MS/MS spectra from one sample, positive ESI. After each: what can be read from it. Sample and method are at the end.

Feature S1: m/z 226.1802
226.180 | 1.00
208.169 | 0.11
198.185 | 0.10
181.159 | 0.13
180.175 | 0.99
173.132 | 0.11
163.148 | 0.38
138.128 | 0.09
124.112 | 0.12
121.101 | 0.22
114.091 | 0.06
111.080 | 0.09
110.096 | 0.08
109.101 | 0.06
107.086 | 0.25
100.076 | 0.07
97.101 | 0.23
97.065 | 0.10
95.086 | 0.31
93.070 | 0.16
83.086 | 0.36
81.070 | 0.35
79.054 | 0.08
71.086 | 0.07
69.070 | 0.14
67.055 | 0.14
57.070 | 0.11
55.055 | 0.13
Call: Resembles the [M+H-H2O]+ spectrum of FA 13:1;O2 (m/z 227.1642); the precursor differs by +HN -O. Ion formula C13H24NO2+. Reads as O replaced by NH (such as acid to amide). The formula is firmer than the structure. Retention time: 4.3 min.
Annotated peaks: 226.180 = precursor; 181.159 = C12H21O+ (CH3NO lost); 180.175 = C12H22N+ (CH2O2 lost); 163.148 = C12H19+ (CH5NO2 lost); 138.128 = C9H16N+ (C4H8O2 lost); 124.112 = C8H14N+ (C5H10O2 lost); 121.101 = C9H13+ (C4H11NO2 lost); 114.091 = C6H12NO+ (C7H12O lost); 111.080 = C7H11O+ (C6H13NO lost); 110.096 = C7H12N+ (C6H12O2 lost); 109.101 = C8H13+ (C5H11NO2 lost); 107.086 = C8H11+ (C5H13NO2 lost); 100.076 = C5H10NO+ (C8H14O lost); 97.101 = C7H13+ (C6H11NO2 lost); 97.065 = C6H9O+ (C7H15NO lost); 95.086 = C7H11+ (C6H13NO2 lost); 93.070 = C7H9+ (C6H15NO2 lost); 83.086 = C6H11+ (C7H13NO2 lost); 81.070 = C6H9+ (C7H15NO2 lost); 79.054 = C6H7+ (C7H17NO2 lost); 71.086 = C5H11+ (C8H13NO2 lost); 69.070 = C5H9+ (C8H15NO2 lost); 67.055 = C5H7+ (C8H17NO2 lost); 57.070 = C4H9+ (C9H15NO2 lost); 55.055 = C4H7+ (C9H17NO2 lost)

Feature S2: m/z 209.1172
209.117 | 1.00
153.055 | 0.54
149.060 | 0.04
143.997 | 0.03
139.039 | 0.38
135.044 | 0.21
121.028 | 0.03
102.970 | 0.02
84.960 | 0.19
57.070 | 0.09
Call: The ion is C12H17O3+. (p = 1.00). Retention time: 4.5 min.
Candidates for C12H16O3 [M+H]+, with the chance of each: 1-(2,4-dihydroxyphenyl)-3-methylpentan-1-one, CCC(C)CC(=O)c1ccc(O)cc1O 11%; 1-(2,4-dihydroxyphenyl)-3,3-dimethylbutan-1-one, CC(C)(C)CC(=O)c1ccc(O)cc1O 3%; other 86%
Annotated peaks: 209.117 = precursor; 153.055 = C8H9O3+ (C4H8 lost); 149.060 = C9H9O2+ (C3H8O lost); 139.039 = C7H7O3+ (C5H10 lost); 135.044 = C8H7O2+ (C4H10O lost); 121.028 = C7H5O2+ (C5H12O lost); 57.070 = C4H9+ (C8H8O3 lost)

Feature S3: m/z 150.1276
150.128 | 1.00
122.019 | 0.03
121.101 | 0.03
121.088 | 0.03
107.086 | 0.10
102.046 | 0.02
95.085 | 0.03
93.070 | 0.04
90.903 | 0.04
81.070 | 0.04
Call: The ion is C10H16N+. (p = 1.00). Retention time: 4.4 min.
Annotated peaks: 150.128 = precursor; 121.101 = C9H13+ (CH3N lost); 121.088 = C8H11N+•; 107.086 = C8H11+ (C2H5N lost); 95.085 = C7H11+ (C3H5N lost); 93.070 = C7H9+ (C3H7N lost); 81.070 = C6H9+ (C4H7N lost)

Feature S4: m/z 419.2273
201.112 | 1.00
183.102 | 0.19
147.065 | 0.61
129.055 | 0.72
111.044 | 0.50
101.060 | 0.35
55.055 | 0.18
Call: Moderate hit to (AA-BD)2 linear, O=C(O)CCCCC(=O)OCCCCOC(=O)CCCCC(=O)OCCCCO; C20H34O9 as [M+H]+. The formula is firmer than the structure. Retention time: 4.3 min.
Annotated peaks: 201.112 = C10H17O4+; 183.102 = C10H15O3+; 147.065 = C6H11O4+; 129.055 = C6H9O3+; 111.044 = C6H7O2+; 101.060 = C5H9O2+; 55.055 = C4H7+

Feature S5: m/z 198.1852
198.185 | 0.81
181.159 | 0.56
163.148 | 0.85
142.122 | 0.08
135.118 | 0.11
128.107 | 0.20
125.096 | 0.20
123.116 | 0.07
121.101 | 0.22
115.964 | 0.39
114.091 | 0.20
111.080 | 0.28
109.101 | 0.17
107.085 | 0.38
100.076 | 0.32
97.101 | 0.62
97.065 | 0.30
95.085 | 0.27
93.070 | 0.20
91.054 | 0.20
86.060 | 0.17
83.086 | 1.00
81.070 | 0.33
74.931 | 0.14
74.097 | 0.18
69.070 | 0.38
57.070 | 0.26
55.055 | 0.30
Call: The ion is C12H24NO+. Class: Fatty Acyls. (p = 1.00). Retention time: 4.3 min.
Candidates for C12H25NO2 [M+H-H2O]+, with the chance of each: 3-hydroxydodecanamide, CCCCCCCCCC(O)CC(N)=O 7%; CCCCCCC(O)CCCCC(N)=O (in silico) 3%; other 90%
Annotated peaks: 198.185 = precursor; 181.159 = C12H21O+ (NH3 lost); 163.148 = C12H19+ (H2O + NH3 lost); 142.122 = C8H16NO+ (C4H8 lost); 135.118 = C10H15+ (C2H9NO lost); 128.107 = C7H14NO+ (C5H10 lost); 125.096 = C8H13O+ (C4H11N lost); 123.116 = C9H15+ (C3H9NO lost); 121.101 = C9H13+ (C3H11NO lost); 114.091 = C6H12NO+ (C6H12 lost); 111.080 = C7H11O+ (C5H13N lost); 109.101 = C8H13+ (C4H11NO lost); 107.085 = C8H11+ (C4H13NO lost); 100.076 = C5H10NO+ (C7H14 lost); 97.101 = C7H13+ (C5H11NO lost); 97.065 = C6H9O+ (C6H15N lost); 95.085 = C7H11+ (C5H13NO lost); 93.070 = C7H9+ (C5H15NO lost); 91.054 = C7H7+ (C5H17NO lost); 86.060 = C4H8NO+ (C8H16 lost); 83.086 = C6H11+ (C6H13NO lost); 81.070 = C6H9+ (C6H15NO lost); 74.097 = C4H12N+ (C8H12O lost); 69.070 = C5H9+ (C7H15NO lost); 57.070 = C4H9+ (C8H15NO lost); 55.055 = C4H7+ (C8H17NO lost)

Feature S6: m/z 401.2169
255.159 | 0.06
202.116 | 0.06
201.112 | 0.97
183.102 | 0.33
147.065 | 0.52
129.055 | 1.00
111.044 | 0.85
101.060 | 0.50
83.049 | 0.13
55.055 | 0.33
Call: The ion is C20H33O8+. Class: Carboxylic acids and derivatives. (p = 1.00). Retention time: 4.3 min.
Annotated peaks: 255.159 = C14H23O4+ (C6H10O4 lost); 201.112 = C10H17O4+; 183.102 = C10H15O3+; 147.065 = C6H11O4+; 129.055 = C6H9O3+; 111.044 = C6H7O2+; 101.060 = C5H9O2+; 83.049 = C5H7O+; 55.055 = C4H7+

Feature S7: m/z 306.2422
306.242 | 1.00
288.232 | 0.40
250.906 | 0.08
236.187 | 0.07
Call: The ion is C19H32NO2+. (p = 0.96). Retention time: 4.5 min.
Annotated peaks: 306.242 = precursor; 288.232 = C19H30NO+ (H2O lost)

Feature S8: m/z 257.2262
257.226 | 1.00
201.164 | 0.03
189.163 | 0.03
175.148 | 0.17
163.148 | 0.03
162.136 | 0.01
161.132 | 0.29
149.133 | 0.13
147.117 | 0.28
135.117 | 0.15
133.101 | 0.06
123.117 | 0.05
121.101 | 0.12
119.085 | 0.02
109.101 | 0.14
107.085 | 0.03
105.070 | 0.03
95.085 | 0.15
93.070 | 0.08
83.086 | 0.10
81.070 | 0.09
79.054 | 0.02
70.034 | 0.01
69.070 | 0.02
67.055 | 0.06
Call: The ion is C19H29+. Class: Steroids and steroid derivatives. (p = 1.00). Retention time: 4.5 min.
Candidates, with the chance of each: Androstane-3,17-diol, CC12CCC3C(CCC4CC(O)CCC43C)C1CCC2O as [M+H-2H2O]+ 17%; CC12CCCC1C1CC=C3CC(O)CCC3(C)C1CC2 as [M+H-H2O]+ 9%; CC12CCCC=C1CCC1C2CCC2(C)C(O)CCC12 as [M+H-H2O]+ 9%; other 65%
Annotated peaks: 257.226 = precursor; 201.164 = C15H21+ (C4H8 lost); 189.163 = C14H21+ (C5H8 lost); 175.148 = C13H19+ (C6H10 lost); 163.148 = C12H19+ (C7H10 lost); 161.132 = C12H17+ (C7H12 lost); 149.133 = C11H17+ (C8H12 lost); 147.117 = C11H15+ (C8H14 lost); 135.117 = C10H15+ (C9H14 lost); 133.101 = C10H13+ (C9H16 lost); 123.117 = C9H15+ (C10H14 lost); 121.101 = C9H13+ (C10H16 lost); 119.085 = C9H11+ (C10H18 lost); 109.101 = C8H13+ (C11H16 lost); 107.085 = C8H11+ (C11H18 lost); 105.070 = C8H9+ (C11H20 lost); 95.085 = C7H11+ (C12H18 lost); 93.070 = C7H9+ (C12H20 lost); 83.086 = C6H11+ (C13H18 lost); 81.070 = C6H9+ (C13H20 lost); 79.054 = C6H7+ (C13H22 lost); 69.070 = C5H9+ (C14H20 lost); 67.055 = C5H7+ (C14H22 lost)

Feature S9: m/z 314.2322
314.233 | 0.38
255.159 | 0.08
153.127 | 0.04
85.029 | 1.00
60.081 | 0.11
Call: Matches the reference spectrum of CAR 10:1: C17H32NO4, ion [M]+. Compound class: acylcarnitine. Retention time: 4.4 min.
Annotated peaks: 314.233 = precursor; 255.159 = C14H23O4+ (C3H9N lost); 153.127 = C10H17O+ (C7H15NO3 lost); 85.029 = C4H5O2+; 60.081 = C3H10N+

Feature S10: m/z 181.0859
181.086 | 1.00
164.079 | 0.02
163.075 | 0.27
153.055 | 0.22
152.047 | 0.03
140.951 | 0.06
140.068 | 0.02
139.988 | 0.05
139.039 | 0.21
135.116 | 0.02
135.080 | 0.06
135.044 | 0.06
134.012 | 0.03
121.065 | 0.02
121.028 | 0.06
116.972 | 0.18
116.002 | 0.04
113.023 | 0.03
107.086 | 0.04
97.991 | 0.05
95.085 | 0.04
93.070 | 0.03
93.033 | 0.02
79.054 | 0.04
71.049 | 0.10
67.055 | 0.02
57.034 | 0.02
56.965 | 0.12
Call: Likely formula C10H12O3 ([M+H]+, ion C10H13O3+). (p = 0.79). Retention time: 4.4 min.
Candidates for C10H12O3 [M+H]+, with the chance of each: 1-(2,4-Dihydroxyphenyl)-1-butanone, CCCC(=O)c1ccc(O)cc1O 7%; 4-hydroxy-6-[(E)-pent-1-enyl]pyran-2-one, CCCC=Cc1cc(O)cc(=O)o1 5%; other 88%
Annotated peaks: 181.086 = precursor; 163.075 = C10H11O2+ (H2O lost); 153.055 = C8H9O3+ (C2H4 lost); 152.047 = C8H8O3+•; 139.039 = C7H7O3+ (C3H6 lost); 135.080 = C9H11O+ (CH2O2 lost); 135.044 = C8H7O2+ (C2H6O lost); 121.065 = C8H9O+ (C2H4O2 lost); 121.028 = C7H5O2+ (C3H8O lost); 113.023 = C5H5O3+ (C5H8 lost); 107.086 = C8H11+ (C2H2O3 lost); 95.085 = C7H11+ (C3H2O3 lost); 93.070 = C7H9+ (C3H4O3 lost); 93.033 = C6H5O+ (C4H8O2 lost); 79.054 = C6H7+ (C4H6O3 lost); 71.049 = C4H7O+ (C6H6O2 lost); 67.055 = C5H7+ (C5H6O3 lost); 57.034 = C3H5O+ (C7H8O2 lost)

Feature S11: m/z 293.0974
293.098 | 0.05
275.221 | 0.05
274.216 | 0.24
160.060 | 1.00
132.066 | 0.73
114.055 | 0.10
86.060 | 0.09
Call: C10H16N2O8, seen as [M+H]+. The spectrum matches EDTA, C(C(=O)O)N(CCN(CC(=O)O)CC(=O)O)CC(=O)O (MSI level 2). Class: Organic acids and derivatives / Carboxylic acids and derivatives. Retention time: 4.3 min.
Annotated peaks: 293.098 = precursor; 160.060 = C6H10NO4+ (piece *CCN(CC(=O)O)CC(=O)O); 132.066 = C5H10NO3+ (C5H7NO5 lost); 114.055 = C5H8NO2+ (C5H9NO6 lost); 86.060 = C4H8NO+

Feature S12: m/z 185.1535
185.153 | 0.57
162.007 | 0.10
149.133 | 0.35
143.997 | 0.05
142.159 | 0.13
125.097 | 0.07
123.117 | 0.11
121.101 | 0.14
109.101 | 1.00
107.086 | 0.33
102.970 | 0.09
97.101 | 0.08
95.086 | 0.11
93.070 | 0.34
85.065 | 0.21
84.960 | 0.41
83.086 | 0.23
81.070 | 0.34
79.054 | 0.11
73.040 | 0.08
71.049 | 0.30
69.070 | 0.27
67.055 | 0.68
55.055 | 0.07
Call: The ion is C11H21O2+. (p = 1.00). Retention time: 4.3 min.
Candidates, with the chance of each: undecane-2,10-dione, CC(=O)CCCCCCCC(C)=O as [M+H]+ 11%; 4,6-dihydroxy-9-methyldecan-2-one, CC(=O)CC(O)CC(O)CCC(C)C as [M+H-H2O]+ 4%; other 85%
Annotated peaks: 185.153 = precursor; 149.133 = C11H17+ (2 H2O lost); 125.097 = C8H13O+ (C3H8O lost); 123.117 = C9H15+ (C2H6O2 lost); 121.101 = C9H13+ (C2H8O2 lost); 109.101 = C8H13+ (C3H8O2 lost); 107.086 = C8H11+ (C3H10O2 lost); 97.101 = C7H13+ (C4H8O2 lost); 95.086 = C7H11+ (C4H10O2 lost); 93.070 = C7H9+ (C4H12O2 lost); 85.065 = C5H9O+ (C6H12O lost); 83.086 = C6H11+ (C5H10O2 lost); 81.070 = C6H9+ (C5H12O2 lost); 79.054 = C6H7+ (C5H14O2 lost); 71.049 = C4H7O+ (C7H14O lost); 69.070 = C5H9+ (C6H12O2 lost); 67.055 = C5H7+ (C6H14O2 lost); 55.055 = C4H7+ (C7H14O2 lost)

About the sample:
Source: Homo sapiens
MS platform: Q Exactive
Sample: sampling clock time: 17:20; time: Visit1; extract: methanol-water (4:1); clinical group: sleep deprivation; material: blood plasma; method: C18 positive mode Q Exactive
Study: ONR Primary - Human-Plasma
MassIVE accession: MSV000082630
